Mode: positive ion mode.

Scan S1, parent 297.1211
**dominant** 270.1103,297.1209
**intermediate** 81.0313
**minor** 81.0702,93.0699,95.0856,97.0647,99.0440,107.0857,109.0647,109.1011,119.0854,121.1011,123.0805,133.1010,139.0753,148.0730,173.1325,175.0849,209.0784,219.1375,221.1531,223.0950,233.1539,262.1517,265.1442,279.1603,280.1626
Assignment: Ion C15H18N2NaO3+, likely [M+Na]+ of C15H18N2O3; structure open. Likely class: Benzene and substituted derivatives. Estimated probability 0.94. Retention 495 s.
Peak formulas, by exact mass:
81.0313 C3H6NaO+
81.0702 C6H9+
93.0699 C7H9+
95.0856 C7H11+
97.0647 C6H9O+
99.0440 C5H7O2+
107.0857 C8H11+
109.0647 C7H9O+
109.1011 C8H13+
119.0854 C9H11+
121.1011 C9H13+
133.1010 C10H13+
139.0753 C8H11O2+
148.0730 C7H11NNaO+
173.1325 C13H17+
175.0849 C8H12N2NaO+
270.1103 C14H17NNaO3+ loss of HCN
297.1209 C15H18N2NaO3+ (precursor)

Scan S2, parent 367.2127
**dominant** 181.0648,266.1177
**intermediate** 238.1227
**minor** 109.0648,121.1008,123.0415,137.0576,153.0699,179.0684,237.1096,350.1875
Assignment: Ion C21H27N4O2+; neutral C21H26N4O2, RDBE 11; structure open. Retention 499 s.
Peak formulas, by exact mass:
181.0648 C13H9O+
238.1227 C16H16NO+
266.1177 C17H16NO2+

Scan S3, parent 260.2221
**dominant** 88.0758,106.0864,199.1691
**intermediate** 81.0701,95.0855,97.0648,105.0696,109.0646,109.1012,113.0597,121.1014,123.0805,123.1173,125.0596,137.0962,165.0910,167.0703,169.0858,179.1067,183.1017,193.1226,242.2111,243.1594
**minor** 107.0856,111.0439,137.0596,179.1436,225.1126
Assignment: Ion formula C14H30NO3+; adduct and structure open. Likely class: Fatty Acyls. Estimated probability 1.00. Retention 500 s.
Peak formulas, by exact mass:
81.0701 C6H9+
88.0758 C4H10NO+
95.0855 C7H11+
97.0648 C6H9O+
105.0696 C8H9+
106.0864 C4H12NO2+
107.0856 C8H11+
109.0646 C7H9O+
109.1012 C8H13+
111.0439 C6H7O2+
113.0597 C6H9O2+
121.1014 C9H13+
123.1173 C9H15+
125.0596 C7H9O2+
137.0962 C9H13O+
179.1436 C12H19O+ loss of C2H11NO2
199.1691 C12H23O2+ loss of C2H7NO
242.2111 C14H28NO2+ loss of H2O

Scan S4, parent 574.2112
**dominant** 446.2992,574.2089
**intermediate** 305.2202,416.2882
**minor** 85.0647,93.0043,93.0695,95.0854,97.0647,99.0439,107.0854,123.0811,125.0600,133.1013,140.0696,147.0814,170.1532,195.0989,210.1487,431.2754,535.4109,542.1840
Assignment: No confident match or formula. Retention 501 s.

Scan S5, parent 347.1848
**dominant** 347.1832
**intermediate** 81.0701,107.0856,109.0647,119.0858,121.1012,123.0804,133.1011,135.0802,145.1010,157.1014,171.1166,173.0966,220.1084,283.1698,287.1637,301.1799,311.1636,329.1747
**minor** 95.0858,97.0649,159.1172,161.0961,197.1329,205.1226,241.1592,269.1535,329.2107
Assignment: No annotation. Retention 504 s.

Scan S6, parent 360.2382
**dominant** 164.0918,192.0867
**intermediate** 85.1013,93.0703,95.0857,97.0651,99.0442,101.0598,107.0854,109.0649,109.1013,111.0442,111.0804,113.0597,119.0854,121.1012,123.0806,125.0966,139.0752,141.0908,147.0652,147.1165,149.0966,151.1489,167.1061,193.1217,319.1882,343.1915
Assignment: Tentative composition C18H34NO6+. Estimated probability 0.88. Retention 505 s.
Peak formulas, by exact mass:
85.1013 C6H13+
93.0703 C7H9+
95.0857 C7H11+
97.0651 C6H9O+
99.0442 C5H7O2+
101.0598 C5H9O2+
107.0854 C8H11+
109.0649 C7H9O+
109.1013 C8H13+
111.0442 C6H7O2+
111.0804 C7H11O+
113.0597 C6H9O2+
119.0854 C9H11+
121.1012 C9H13+
125.0966 C8H13O+
139.0752 C8H11O2+
141.0908 C8H13O2+
147.0652 C6H11O4+
147.1165 C11H15+
149.0966 C10H13O+
151.1489 C11H19+
164.0918 C6H14NO4+
167.1061 C10H15O2+
192.0867 C7H14NO5+
193.1217 C12H17O2+

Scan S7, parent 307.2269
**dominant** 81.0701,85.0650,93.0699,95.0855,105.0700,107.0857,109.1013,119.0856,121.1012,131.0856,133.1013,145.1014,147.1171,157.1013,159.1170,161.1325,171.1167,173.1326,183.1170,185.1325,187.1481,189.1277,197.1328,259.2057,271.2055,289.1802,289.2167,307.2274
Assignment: Ion formula C19H31O3+; adduct and structure open. Estimated probability 1.00. Retention 512 s.
Peak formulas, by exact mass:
81.0701 C6H9+
85.0650 C5H9O+
93.0699 C7H9+
95.0855 C7H11+
105.0700 C8H9+
107.0857 C8H11+
109.1013 C8H13+
119.0856 C9H11+
121.1012 C9H13+
131.0856 C10H11+
133.1013 C10H13+
145.1014 C11H13+
147.1171 C11H15+
157.1013 C12H13+
159.1170 C12H15+
161.1325 C12H17+
173.1326 C13H17+
187.1481 C14H19+
189.1277 C13H17O+
259.2057 C18H27O+ loss of CH4O2
271.2055 C19H27O+ loss of 2 H2O
289.2167 C19H29O2+ loss of H2O
307.2274 C19H31O3+ (precursor)

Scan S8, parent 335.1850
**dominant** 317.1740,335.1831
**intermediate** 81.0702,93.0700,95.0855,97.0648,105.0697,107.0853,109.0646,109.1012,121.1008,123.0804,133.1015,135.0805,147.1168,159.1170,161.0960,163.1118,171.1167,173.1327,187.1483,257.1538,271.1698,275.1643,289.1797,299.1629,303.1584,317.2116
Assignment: Unassigned. Retention 514 s.

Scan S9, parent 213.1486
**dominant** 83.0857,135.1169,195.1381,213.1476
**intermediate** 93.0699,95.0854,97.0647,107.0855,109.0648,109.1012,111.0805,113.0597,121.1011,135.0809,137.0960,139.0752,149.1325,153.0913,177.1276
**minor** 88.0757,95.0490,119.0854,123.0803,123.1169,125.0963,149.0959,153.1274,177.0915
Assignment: Ion C12H21O3+, likely [M+H]+ of C12H20O3; structure open. Estimated probability 0.78. Retention 520 s.
Peak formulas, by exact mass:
83.0857 C6H11+
93.0699 C7H9+
95.0490 C6H7O+
95.0854 C7H11+
97.0647 C6H9O+
107.0855 C8H11+
109.0648 C7H9O+
109.1012 C8H13+
111.0805 C7H11O+
113.0597 C6H9O2+
119.0854 C9H11+ loss of C3H10O3
121.1011 C9H13+ loss of C3H8O3
135.0809 C9H11O+ loss of C3H10O2
135.1169 C10H15+ loss of C2H6O3
137.0960 C9H13O+ loss of C3H8O2
139.0752 C8H11O2+ loss of C4H10O
149.1325 C11H17+ loss of CH2O2 + H2O
153.0913 C9H13O2+ loss of C3H8O
177.1276 C12H17O+ loss of 2 H2O
195.1381 C12H19O2+ loss of H2O
213.1476 C12H21O3+ (precursor)

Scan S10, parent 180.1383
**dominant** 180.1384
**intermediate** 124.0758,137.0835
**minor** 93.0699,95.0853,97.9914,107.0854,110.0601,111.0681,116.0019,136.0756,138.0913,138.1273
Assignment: Ion formula C11H18NO+; adduct and structure open. Estimated probability 1.00. Retention 522 s.
Peak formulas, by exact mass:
110.0601 C6H8NO+ loss of C5H10
124.0758 C7H10NO+ loss of C4H8
136.0756 C8H10NO+ loss of C3H8
137.0835 C8H11NO+•
138.0913 C8H12NO+ loss of C3H6
180.1384 C11H18NO+ (precursor)

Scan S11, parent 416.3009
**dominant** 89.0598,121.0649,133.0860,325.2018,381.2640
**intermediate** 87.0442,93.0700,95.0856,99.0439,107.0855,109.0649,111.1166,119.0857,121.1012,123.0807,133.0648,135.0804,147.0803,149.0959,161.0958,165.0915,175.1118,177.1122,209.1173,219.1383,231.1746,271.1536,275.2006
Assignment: Ion C22H42NO6+, likely [M+NH4]+ of C22H38O6; structure open. Estimated probability 0.94. Retention 527 s.
Peak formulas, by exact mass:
87.0442 C4H7O2+
93.0700 C7H9+
95.0856 C7H11+
99.0439 C5H7O2+
107.0855 C8H11+
109.0649 C7H9O+
111.1166 C8H15+
119.0857 C9H11+
121.0649 C8H9O+
121.1012 C9H13+
133.0648 C9H9O+
135.0804 C9H11O+
147.0803 C10H11O+
149.0959 C10H13O+
161.0958 C11H13O+
165.0915 C10H13O2+
175.1118 C12H15O+
209.1173 C12H17O3+
219.1383 C14H19O2+
271.1536 C14H23O5+
381.2640 C22H37O5+ loss of H2O + NH3

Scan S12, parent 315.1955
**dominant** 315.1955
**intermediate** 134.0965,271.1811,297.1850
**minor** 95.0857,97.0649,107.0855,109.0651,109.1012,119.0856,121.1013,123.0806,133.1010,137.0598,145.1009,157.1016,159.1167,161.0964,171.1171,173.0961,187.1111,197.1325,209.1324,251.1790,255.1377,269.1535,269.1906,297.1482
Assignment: Ion formula C20H27O3+; adduct and structure open. Estimated probability 1.00. Retention 529 s.
Peak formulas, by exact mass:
95.0857 C7H11+
97.0649 C6H9O+
107.0855 C8H11+
109.0651 C7H9O+
109.1012 C8H13+
119.0856 C9H11+
121.1013 C9H13+
133.1010 C10H13+
137.0598 C8H9O2+
145.1009 C11H13+
157.1016 C12H13+
159.1167 C12H15+
161.0964 C11H13O+
171.1171 C13H15+
173.0961 C12H13O+
187.1111 C13H15O+
197.1325 C15H17+
209.1324 C16H17+
251.1790 C19H23+ loss of CH2O2 + H2O
255.1377 C17H19O2+ loss of C3H8O
269.1535 C18H21O2+ loss of C2H6O
269.1906 C19H25O+ loss of CH2O2
297.1850 C20H25O2+ loss of H2O
315.1955 C20H27O3+ (precursor)

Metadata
Source given for the study: environmental samples
Mass spectrometer: Q Exactive
Preparation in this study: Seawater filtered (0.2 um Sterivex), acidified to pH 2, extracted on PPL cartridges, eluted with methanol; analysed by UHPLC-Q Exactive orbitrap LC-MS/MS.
Setting: dark incubation experiment
Extract: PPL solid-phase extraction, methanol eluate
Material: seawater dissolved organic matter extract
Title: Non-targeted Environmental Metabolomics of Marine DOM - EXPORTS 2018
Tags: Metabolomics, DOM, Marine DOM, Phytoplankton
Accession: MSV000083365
